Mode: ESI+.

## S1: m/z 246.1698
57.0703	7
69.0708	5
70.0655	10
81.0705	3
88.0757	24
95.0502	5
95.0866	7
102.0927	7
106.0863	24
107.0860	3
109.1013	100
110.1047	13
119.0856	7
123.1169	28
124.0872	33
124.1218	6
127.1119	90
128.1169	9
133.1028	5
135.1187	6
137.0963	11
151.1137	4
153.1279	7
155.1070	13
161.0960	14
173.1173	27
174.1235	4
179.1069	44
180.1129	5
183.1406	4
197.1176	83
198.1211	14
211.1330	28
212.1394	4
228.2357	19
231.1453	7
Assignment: The ion is C12H24NO4+. Class: Keto acids and derivatives. Confidence 1.00. Elutes at 148 s.
Fragment ions: m/z 211.1330 C12H19O3+ | m/z 197.1176 C11H17O3+ | m/z 179.1069 C11H15O2+ | m/z 173.1173 C9H17O3+ | m/z 161.0960 C11H13O+ | m/z 155.1070 C9H15O2+ | m/z 153.1279 C10H17O+ | m/z 137.0963 C9H13O+ | m/z 127.1119 C8H15O+ | m/z 123.1169 C9H15+ | m/z 119.0856 C9H11+ | m/z 109.1013 C8H13+ | m/z 95.0866 C7H11+ | m/z 95.0502 C6H7O+ | m/z 69.0708 C5H9+ | m/z 57.0703 C4H9+

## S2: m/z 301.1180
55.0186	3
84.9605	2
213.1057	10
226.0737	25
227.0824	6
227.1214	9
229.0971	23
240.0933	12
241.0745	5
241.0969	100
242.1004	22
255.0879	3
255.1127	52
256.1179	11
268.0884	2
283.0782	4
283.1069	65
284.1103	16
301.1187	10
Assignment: The ion is C16H17N2O4+. Confidence 1.00. Elutes at 134 s.
Fragment ions: m/z 301.1187 C16H17N2O4+ (precursor) | m/z 283.1069 C16H15N2O3+ | m/z 255.1127 C15H15N2O2+ | m/z 241.0969 C14H13N2O2+ | m/z 229.0971 C13H13N2O2+ | m/z 227.0824 C13H11N2O2+ | m/z 226.0737 C13H10N2O2+•

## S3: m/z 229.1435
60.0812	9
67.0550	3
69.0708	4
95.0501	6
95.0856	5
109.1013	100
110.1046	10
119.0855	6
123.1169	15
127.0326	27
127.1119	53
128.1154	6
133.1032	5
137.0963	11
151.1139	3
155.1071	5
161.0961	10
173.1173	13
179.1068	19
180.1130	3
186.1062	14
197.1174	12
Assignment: C12H21O4+; most likely C12H20O4 as [M+H]+. No structure assigned. Confidence 0.97. Elutes at 147 s.
Fragment ions: m/z 197.1174 C11H17O3+ | m/z 179.1068 C11H15O2+ | m/z 173.1173 C9H17O3+ | m/z 161.0961 C11H13O+ | m/z 155.1071 C9H15O2+ | m/z 137.0963 C9H13O+ | m/z 127.1119 C8H15O+ | m/z 123.1169 C9H15+ | m/z 119.0855 C9H11+ | m/z 109.1013 C8H13+ | m/z 95.0856 C7H11+ | m/z 95.0501 C6H7O+ | m/z 69.0708 C5H9+

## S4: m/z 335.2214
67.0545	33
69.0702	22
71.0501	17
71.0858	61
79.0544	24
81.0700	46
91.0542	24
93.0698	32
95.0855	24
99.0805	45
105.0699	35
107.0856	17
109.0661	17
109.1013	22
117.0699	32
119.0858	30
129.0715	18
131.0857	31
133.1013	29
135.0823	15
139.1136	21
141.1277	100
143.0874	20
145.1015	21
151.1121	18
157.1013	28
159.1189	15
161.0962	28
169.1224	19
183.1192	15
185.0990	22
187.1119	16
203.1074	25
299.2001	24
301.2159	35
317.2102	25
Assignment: The ion is C20H31O4+. Confidence 1.00. Elutes at 154 s.
Fragment ions: m/z 317.2102 C20H29O3+ | m/z 299.2001 C20H27O2+ | m/z 203.1074 C13H15O2+ | m/z 187.1119 C13H15O+ | m/z 169.1224 C10H17O2+ | m/z 161.0962 C11H13O+ | m/z 157.1013 C12H13+ | m/z 151.1121 C10H15O+ | m/z 145.1015 C11H13+ | m/z 141.1277 C9H17O+ | m/z 133.1013 C10H13+ | m/z 131.0857 C10H11+ | m/z 119.0858 C9H11+ | m/z 117.0699 C9H9+ | m/z 109.1013 C8H13+ | m/z 107.0856 C8H11+ | m/z 105.0699 C8H9+ | m/z 99.0805 C6H11O+ | m/z 95.0855 C7H11+ | m/z 93.0698 C7H9+ | m/z 91.0542 C7H7+ | m/z 81.0700 C6H9+ | m/z 79.0544 C6H7+ | m/z 71.0858 C5H11+ | m/z 71.0501 C4H7O+ | m/z 69.0702 C5H9+ | m/z 67.0545 C5H7+

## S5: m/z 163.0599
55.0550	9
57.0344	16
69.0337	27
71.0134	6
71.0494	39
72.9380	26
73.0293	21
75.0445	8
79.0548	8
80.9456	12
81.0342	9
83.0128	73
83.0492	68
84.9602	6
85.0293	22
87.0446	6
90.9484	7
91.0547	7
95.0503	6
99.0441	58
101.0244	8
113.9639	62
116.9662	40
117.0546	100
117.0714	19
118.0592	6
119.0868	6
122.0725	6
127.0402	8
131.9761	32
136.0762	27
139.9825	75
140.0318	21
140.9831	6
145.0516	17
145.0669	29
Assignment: The ion is C6H11O5+. Confidence 1.00. Elutes at 152 s.
Fragment ions: m/z 117.0546 C5H9O3+ | m/z 101.0244 C4H5O3+ | m/z 99.0441 C5H7O2+ | m/z 87.0446 C4H7O2+ | m/z 85.0293 C4H5O2+ | m/z 83.0492 C5H7O+ | m/z 83.0128 C4H3O2+ | m/z 81.0342 C5H5O+ | m/z 75.0445 C3H7O2+ | m/z 73.0293 C3H5O2+ | m/z 71.0494 C4H7O+ | m/z 71.0134 C3H3O2+ | m/z 69.0337 C4H5O+ | m/z 57.0344 C3H5O+ | m/z 55.0550 C4H7+

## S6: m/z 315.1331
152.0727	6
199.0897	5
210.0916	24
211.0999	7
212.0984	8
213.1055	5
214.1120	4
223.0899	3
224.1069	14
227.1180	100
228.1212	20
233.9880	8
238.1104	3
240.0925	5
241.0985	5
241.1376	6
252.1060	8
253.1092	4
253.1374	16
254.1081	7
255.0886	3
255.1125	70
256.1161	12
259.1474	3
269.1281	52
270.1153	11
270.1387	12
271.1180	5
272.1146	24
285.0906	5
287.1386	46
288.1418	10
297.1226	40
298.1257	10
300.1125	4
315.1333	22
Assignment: C17H19N2O4+; most likely C17H18N2O4 as [M+H]+. No structure assigned. Class: Tetrapyrroles and derivatives. Confidence 0.96. Elutes at 136 s.
Fragment ions: m/z 315.1333 C17H19N2O4+ (precursor) | m/z 297.1226 C17H17N2O3+ | m/z 287.1386 C16H19N2O3+ | m/z 272.1146 C15H16N2O3+• | m/z 269.1281 C16H17N2O2+ | m/z 255.1125 C15H15N2O2+ | m/z 241.0985 C14H13N2O2+ | m/z 227.1180 C14H15N2O+ | m/z 224.1069 C15H14NO+ | m/z 210.0916 C14H12NO+
Chance of each structure for C17H18N2O4 [M+H]+: C=CC1=C(C)C(=O)NC1=Cc1[nH]c(C=O)c(CCC(=O)O)c1C (18%) | C=CC1=C(C)C(=Cc2[nH]c(C=O)c(CCC(=O)O)c2C)NC1=O (9%) | something else (73%)

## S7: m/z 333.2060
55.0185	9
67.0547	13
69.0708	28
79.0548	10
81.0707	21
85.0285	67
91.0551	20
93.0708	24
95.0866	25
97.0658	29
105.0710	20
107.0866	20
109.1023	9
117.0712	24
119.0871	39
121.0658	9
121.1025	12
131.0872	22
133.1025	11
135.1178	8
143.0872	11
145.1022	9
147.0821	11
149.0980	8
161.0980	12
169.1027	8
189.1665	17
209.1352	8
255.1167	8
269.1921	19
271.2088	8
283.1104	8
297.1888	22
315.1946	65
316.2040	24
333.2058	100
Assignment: The ion is C20H29O4+. Confidence 0.99. Elutes at 143 s.
Fragment ions: m/z 333.2058 C20H29O4+ (precursor) | m/z 316.2040 C20H28O3+• | m/z 315.1946 C20H27O3+ | m/z 145.1022 C11H13+ | m/z 135.1178 C10H15+ | m/z 121.0658 C8H9O+ | m/z 109.1023 C8H13+ | m/z 107.0866 C8H11+ | m/z 105.0710 C8H9+ | m/z 97.0658 C6H9O+ | m/z 95.0866 C7H11+ | m/z 93.0708 C7H9+ | m/z 91.0551 C7H7+ | m/z 85.0285 C4H5O2+ | m/z 81.0707 C6H9+ | m/z 79.0548 C6H7+ | m/z 69.0708 C5H9+ | m/z 67.0547 C5H7+ | m/z 55.0185 C3H3O+

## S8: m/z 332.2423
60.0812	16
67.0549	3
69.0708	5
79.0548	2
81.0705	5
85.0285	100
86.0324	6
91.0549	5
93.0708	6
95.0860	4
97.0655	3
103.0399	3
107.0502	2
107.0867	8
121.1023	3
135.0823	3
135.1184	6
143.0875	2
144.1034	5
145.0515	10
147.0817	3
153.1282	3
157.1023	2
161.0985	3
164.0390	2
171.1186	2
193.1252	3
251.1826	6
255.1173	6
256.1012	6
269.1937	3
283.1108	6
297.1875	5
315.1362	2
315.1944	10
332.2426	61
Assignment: Level 3: CAR 10:0;O | C17H33NO5 | [M+H]+. The places of the oxygens and of any double bond are not determined. Elutes at 142 s.
Fragment ions: m/z 332.2426 C17H34NO5+ (precursor) | m/z 107.0867 C8H11+ | m/z 95.0860 C7H11+ | m/z 93.0708 C7H9+ | m/z 91.0549 C7H7+ | m/z 85.0285 C4H5O2+ | m/z 81.0705 C6H9+ | m/z 69.0708 C5H9+ | m/z 60.0812 C3H10N+

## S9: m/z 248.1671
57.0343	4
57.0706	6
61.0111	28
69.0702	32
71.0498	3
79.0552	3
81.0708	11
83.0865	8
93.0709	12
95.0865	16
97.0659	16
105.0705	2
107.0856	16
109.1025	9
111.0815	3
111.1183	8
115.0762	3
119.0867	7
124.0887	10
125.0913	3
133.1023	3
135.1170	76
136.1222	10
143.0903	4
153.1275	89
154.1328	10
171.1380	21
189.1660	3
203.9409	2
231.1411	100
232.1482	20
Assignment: The ion is C12H26NO2S+. Confidence 0.98. Elutes at 146 s.
Fragment ions: m/z 231.1411 C12H23O2S+ | m/z 171.1380 C10H19O2+ | m/z 153.1275 C10H17O+ | m/z 135.1170 C10H15+ | m/z 119.0867 C9H11+ | m/z 107.0856 C8H11+ | m/z 97.0659 C6H9O+ | m/z 95.0865 C7H11+ | m/z 93.0709 C7H9+ | m/z 83.0865 C6H11+ | m/z 81.0708 C6H9+ | m/z 69.0702 C5H9+ | m/z 61.0111 C2H5S+ | m/z 57.0706 C4H9+

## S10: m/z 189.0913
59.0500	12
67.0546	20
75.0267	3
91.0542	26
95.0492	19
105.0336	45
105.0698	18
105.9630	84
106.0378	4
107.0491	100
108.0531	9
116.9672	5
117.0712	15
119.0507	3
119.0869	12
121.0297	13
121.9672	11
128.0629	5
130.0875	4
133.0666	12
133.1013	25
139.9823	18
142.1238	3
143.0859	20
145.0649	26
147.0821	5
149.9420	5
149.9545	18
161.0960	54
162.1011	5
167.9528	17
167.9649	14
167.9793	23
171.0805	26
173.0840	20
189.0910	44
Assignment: The ion is C12H13O2+. Confidence 0.99. Elutes at 149 s.
Fragment ions: m/z 189.0910 C12H13O2+ (precursor) | m/z 171.0805 C12H11O+ | m/z 161.0960 C11H13O+ | m/z 145.0649 C10H9O+ | m/z 143.0859 C11H11+ | m/z 133.1013 C10H13+ | m/z 107.0491 C7H7O+ | m/z 105.0698 C8H9+ | m/z 105.0336 C7H5O+ | m/z 95.0492 C6H7O+ | m/z 91.0542 C7H7+ | m/z 67.0546 C5H7+ | m/z 59.0500 C3H7O+

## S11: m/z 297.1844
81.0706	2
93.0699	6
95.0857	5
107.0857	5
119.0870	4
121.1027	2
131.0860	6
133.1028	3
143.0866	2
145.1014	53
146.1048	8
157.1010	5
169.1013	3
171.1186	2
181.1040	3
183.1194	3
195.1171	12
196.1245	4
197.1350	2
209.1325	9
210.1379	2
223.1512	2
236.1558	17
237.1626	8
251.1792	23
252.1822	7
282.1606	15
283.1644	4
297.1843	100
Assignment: The ion is C20H25O2+. Class: Prenol lipids. Confidence 1.00. Elutes at 155 s.
Fragment ions: m/z 297.1843 C20H25O2+ (precursor) | m/z 282.1606 C19H22O2+• | m/z 251.1792 C19H23+ | m/z 237.1626 C18H21+ | m/z 236.1558 C18H20+• | m/z 209.1325 C16H17+ | m/z 195.1171 C15H15+ | m/z 169.1013 C13H13+ | m/z 157.1010 C12H13+ | m/z 145.1014 C11H13+ | m/z 131.0860 C10H11+ | m/z 107.0857 C8H11+ | m/z 95.0857 C7H11+ | m/z 93.0699 C7H9+ | m/z 81.0706 C6H9+

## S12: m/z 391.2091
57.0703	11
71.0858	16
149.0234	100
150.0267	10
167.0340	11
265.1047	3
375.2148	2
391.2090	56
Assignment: C20H32NaO6+; most likely C20H32O6 as [M+Na]+. No structure assigned. Another ion of the same compound would help confirm this. Confidence 0.91. Elutes at 148 s.
Fragment ions: m/z 391.2090 C20H32NaO6+ (precursor) | m/z 167.0340 C8H7O4+ | m/z 149.0234 C8H5O3+ | m/z 71.0858 C5H11+ | m/z 57.0703 C4H9+

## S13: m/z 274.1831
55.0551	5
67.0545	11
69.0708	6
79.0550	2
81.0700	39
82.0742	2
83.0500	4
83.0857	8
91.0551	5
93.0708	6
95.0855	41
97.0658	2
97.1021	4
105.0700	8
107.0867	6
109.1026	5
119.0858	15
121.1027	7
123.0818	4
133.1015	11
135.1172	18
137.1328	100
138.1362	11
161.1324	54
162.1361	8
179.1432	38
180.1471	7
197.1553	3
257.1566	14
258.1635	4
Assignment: The ion is C14H28NO2S+. Confidence 0.96. Elutes at 156 s.
Fragment ions: m/z 257.1566 C14H25O2S+ | m/z 179.1432 C12H19O+ | m/z 161.1324 C12H17+ | m/z 137.1328 C10H17+ | m/z 135.1172 C10H15+ | m/z 133.1015 C10H13+ | m/z 119.0858 C9H11+ | m/z 107.0867 C8H11+ | m/z 105.0700 C8H9+ | m/z 95.0855 C7H11+ | m/z 93.0708 C7H9+ | m/z 91.0551 C7H7+ | m/z 83.0857 C6H11+ | m/z 81.0700 C6H9+ | m/z 69.0708 C5H9+ | m/z 67.0545 C5H7+ | m/z 55.0551 C4H7+

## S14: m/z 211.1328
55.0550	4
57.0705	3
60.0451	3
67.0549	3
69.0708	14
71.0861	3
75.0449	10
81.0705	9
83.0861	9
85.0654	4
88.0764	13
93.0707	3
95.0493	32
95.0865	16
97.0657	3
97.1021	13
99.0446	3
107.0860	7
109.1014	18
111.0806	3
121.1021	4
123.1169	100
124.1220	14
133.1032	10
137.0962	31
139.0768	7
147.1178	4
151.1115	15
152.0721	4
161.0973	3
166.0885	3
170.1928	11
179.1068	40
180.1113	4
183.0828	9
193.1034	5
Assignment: The ion is C12H19O3+. Confidence 1.00. Elutes at 149 s.
Fragment ions: m/z 179.1068 C11H15O2+ | m/z 151.1115 C10H15O+ | m/z 147.1178 C11H15+ | m/z 137.0962 C9H13O+ | m/z 123.1169 C9H15+ | m/z 121.1021 C9H13+ | m/z 109.1014 C8H13+ | m/z 107.0860 C8H11+ | m/z 97.1021 C7H13+ | m/z 95.0865 C7H11+ | m/z 95.0493 C6H7O+ | m/z 85.0654 C5H9O+ | m/z 83.0861 C6H11+ | m/z 81.0705 C6H9+ | m/z 75.0449 C3H7O2+ | m/z 69.0708 C5H9+ | m/z 55.0550 C4H7+

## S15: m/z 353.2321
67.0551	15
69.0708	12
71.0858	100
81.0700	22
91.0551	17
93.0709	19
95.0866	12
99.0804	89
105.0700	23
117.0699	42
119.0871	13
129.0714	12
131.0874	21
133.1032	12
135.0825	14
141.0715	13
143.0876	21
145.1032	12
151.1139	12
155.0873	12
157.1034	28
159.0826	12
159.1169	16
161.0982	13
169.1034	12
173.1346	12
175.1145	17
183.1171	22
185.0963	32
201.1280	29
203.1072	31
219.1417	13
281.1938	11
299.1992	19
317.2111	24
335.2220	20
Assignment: C20H33O5+; most likely C20H32O5 as [M+H]+. No structure assigned. Confidence 0.82. Elutes at 150 s.
Fragment ions: m/z 335.2220 C20H31O4+ | m/z 317.2111 C20H29O3+ | m/z 299.1992 C20H27O2+ | m/z 185.0963 C13H13O+ | m/z 183.1171 C14H15+ | m/z 159.1169 C12H15+ | m/z 117.0699 C9H9+ | m/z 105.0700 C8H9+ | m/z 99.0804 C6H11O+ | m/z 95.0866 C7H11+ | m/z 93.0709 C7H9+ | m/z 91.0551 C7H7+ | m/z 81.0700 C6H9+ | m/z 71.0858 C5H11+ | m/z 69.0708 C5H9+ | m/z 67.0551 C5H7+
Chance of each structure for C20H32O5 [M+H]+: 13,14-dihydro-15-keto Prostaglandin E2, CCCCCC(=O)CCC1C(O)CC(=O)C1CC=CCCCC(=O)O (30%) | something else (70%)

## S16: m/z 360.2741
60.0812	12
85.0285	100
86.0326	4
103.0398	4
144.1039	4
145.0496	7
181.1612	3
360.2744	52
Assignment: acylcarnitine; CAR 12:0;O; C19H37NO5; [M+H]+. The places of the oxygens and of any double bond are not determined. Elutes at 159 s.
Fragment ions: m/z 360.2744 C19H38NO5+ (precursor) | m/z 145.0496 C6H9O4+ | m/z 85.0285 C4H5O2+ | m/z 60.0812 C3H10N+

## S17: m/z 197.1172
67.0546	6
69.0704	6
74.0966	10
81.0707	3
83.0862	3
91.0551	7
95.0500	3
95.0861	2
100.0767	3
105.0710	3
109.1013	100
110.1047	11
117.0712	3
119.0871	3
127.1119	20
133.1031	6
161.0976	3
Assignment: The ion is C11H17O3+. Confidence 0.94. Elutes at 147 s.
Fragment ions: m/z 127.1119 C8H15O+ | m/z 109.1013 C8H13+ | m/z 91.0551 C7H7+ | m/z 69.0704 C5H9+ | m/z 67.0546 C5H7+

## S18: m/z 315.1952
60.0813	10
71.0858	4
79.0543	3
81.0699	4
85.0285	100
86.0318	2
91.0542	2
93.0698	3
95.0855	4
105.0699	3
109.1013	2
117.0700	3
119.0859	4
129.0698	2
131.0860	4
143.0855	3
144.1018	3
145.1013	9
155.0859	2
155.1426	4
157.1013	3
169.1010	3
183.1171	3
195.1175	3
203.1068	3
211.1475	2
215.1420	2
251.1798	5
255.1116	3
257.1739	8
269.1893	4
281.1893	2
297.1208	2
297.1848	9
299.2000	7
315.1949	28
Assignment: The ion is C20H27O3+. Confidence 0.99. Elutes at 158 s.
Fragment ions: m/z 315.1949 C20H27O3+ (precursor) | m/z 297.1848 C20H25O2+ | m/z 269.1893 C19H25O+ | m/z 251.1798 C19H23+ | m/z 155.1426 C10H19O+ | m/z 145.1013 C11H13+ | m/z 85.0285 C4H5O2+

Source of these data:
Sample origin: Mus musculus
MS platform: Q-Exactive
Preparation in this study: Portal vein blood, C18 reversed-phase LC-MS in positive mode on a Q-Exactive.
Time: 4 weeks
Medium: high-fat diet
Latitude and longitude as deposited: 32.84 N, 117.26 W
Genotype: LDLR knockout
Material: portal vein blood
Treatment: air (control)
Method: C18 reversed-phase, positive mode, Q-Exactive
Project: Mouse Blood Metabolites
